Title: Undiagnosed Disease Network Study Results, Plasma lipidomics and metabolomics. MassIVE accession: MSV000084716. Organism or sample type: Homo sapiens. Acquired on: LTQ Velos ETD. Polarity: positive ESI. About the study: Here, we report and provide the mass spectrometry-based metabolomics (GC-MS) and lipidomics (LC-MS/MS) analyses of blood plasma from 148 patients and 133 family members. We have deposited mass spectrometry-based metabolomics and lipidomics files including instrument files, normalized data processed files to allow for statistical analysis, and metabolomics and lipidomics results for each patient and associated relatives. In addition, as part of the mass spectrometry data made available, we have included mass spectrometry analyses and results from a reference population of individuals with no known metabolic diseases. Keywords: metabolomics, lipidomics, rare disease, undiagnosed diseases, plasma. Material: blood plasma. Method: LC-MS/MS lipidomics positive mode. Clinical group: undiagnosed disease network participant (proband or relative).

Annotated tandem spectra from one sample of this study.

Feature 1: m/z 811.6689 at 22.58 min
184.075:100 751.625:22[C45H86NO5P+•] 752.689:10 793.683:21
Call: Fragments are those of a sphingomyelin. Mass fits SM 42:3;O2, C47H91N2O6P, as [M+H]+.

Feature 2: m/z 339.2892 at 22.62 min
93.070:2[C7H9+] 95.085:11[C7H11+] 97.065:2[C6H9O+] 97.101:7[C7H13+] 107.085:3[C8H11+] 109.101:9[C8H13+] 111.080:2[C7H11O+] 111.117:4[C8H15+] 121.101:10[C9H13+] 123.117:3[C9H15+] 125.096:2[C8H13O+] 125.132:1[C9H17+] 135.117:10[C10H15+] 137.133:1[C10H17+] 139.112:2[C9H15O+] 149.133:6[C11H17+] 151.148:1[C11H19+] 153.128:2[C10H17O+] 163.149:2[C12H19+] 165.164:1[C12H21+] 167.143:1[C11H19O+] 177.165:1[C13H21+] 191.180:1[C14H23+] 205.196:1 247.242:4[C18H31+ loss of C3H8O3] 265.253:5[C18H33O+ loss of C3H6O2] 339.290:100[C21H39O3+ (precursor)]
Call: Ion formula C21H39O3+; adduct and structure open.

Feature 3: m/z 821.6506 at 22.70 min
146.982:12[C2H5NaO4P+] 638.585:100 639.589:11 762.578:32[C43H82NNaO6P+ loss of C3H9N]
Call: Ion C46H91N2NaO6P+, likely [M+Na]+ of C46H91N2O6P; structure open.

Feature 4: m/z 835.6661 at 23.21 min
146.982:10[C2H5NaO4P+] 652.601:100 653.607:9 776.594:38[C44H84NNaO6P+ loss of C3H9N]
Call: Lipid SM 42:2;O2 (C47H93N2O6P, [M+Na]+); chains and positions are not fixed.

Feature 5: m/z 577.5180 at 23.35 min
93.070:6[C7H9+] 95.085:59[C7H11+] 97.101:26[C7H13+] 107.085:6[C8H11+] 109.101:40[C8H13+] 111.080:2[C7H11O+] 111.117:11[C8H15+] 121.101:25[C9H13+] 123.117:20[C9H15+] 125.132:2[C9H17+] 135.117:23[C10H15+] 137.133:10[C10H17+] 139.112:3[C9H15O+] 149.133:12[C11H17+] 151.148:6[C11H19+] 153.127:3[C10H17O+] 163.148:4[C12H19+] 165.164:5[C12H21+] 177.164:2[C13H21+] 221.227:3[C16H29+] 239.237:15[C16H31O+] 247.242:11[C18H31+] 265.253:22[C18H33O+] 577.519:100[C37H69O4+ (precursor)]
Call: Ion formula C37H69O4+; adduct and structure open.

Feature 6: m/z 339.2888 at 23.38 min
93.070:5[C7H9+] 95.085:20[C7H11+] 97.065:3[C6H9O+] 97.101:17[C7H13+] 99.081:1[C6H11O+] 107.085:7[C8H11+] 109.101:14[C8H13+] 111.081:4[C7H11O+] 111.117:6[C8H15+] 121.101:17[C9H13+] 123.117:5[C9H15+] 125.096:3[C8H13O+] 125.133:1[C9H17+] 135.117:18[C10H15+] 137.133:2[C10H17+] 139.112:4[C9H15O+] 149.133:9[C11H17+] 151.148:3[C11H19+] 153.128:2[C10H17O+] 163.148:4[C12H19+] 165.164:2[C12H21+] 167.144:1[C11H19O+] 177.164:3[C13H21+] 181.158:1[C12H21O+] 191.180:1[C14H23+] 205.196:1[C15H25+] 247.242:7[C18H31+ loss of C3H8O3] 265.253:8[C18H33O+ loss of C3H6O2] 339.290:100[C21H39O3+ (precursor)]
Call: Ion formula C21H39O3+; adduct and structure open.

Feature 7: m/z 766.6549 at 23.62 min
236.238:9[C16H30N+] 252.269:12[C17H34N+] 264.269:100[C18H34N+] 282.280:11[C18H36NO+] 588.609:5[C40H78NO+]
Call: Ion C46H88NO7+, likely [M+H-H2O]+ of C46H89NO8; structure open.

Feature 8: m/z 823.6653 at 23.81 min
146.982:10[C2H5NaO4P+] 640.601:100 764.594:44[C43H84NNaO6P+ loss of C3H9N]
Call: Ion C46H93N2NaO6P+, likely [M+Na]+ of C46H93N2O6P; structure open.
